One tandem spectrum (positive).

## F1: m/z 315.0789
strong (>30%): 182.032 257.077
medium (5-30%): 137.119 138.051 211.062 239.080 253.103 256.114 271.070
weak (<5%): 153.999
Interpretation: Best structure, with high confidence: EDTA, O=C(O)CN(CCN(CC(=O)O)CC(=O)O)CC(=O)O (C10H16N2O8, [M+Na]+). Estimated probability 1.00. RT = 4.4 min.
Possible structures for C10H16N2O8 [M+Na]+ (probability): EDTA, O=C(O)CN(CCN(CC(=O)O)CC(=O)O)CC(=O)O: 1.00; none of these: 0.00
Assigned peaks: m/z 153.999 C2H4NO7+

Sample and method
Acquired on: LTQ Orbitrap Velos (Thermo Scientific)
Run details: run type: pooled QC
Data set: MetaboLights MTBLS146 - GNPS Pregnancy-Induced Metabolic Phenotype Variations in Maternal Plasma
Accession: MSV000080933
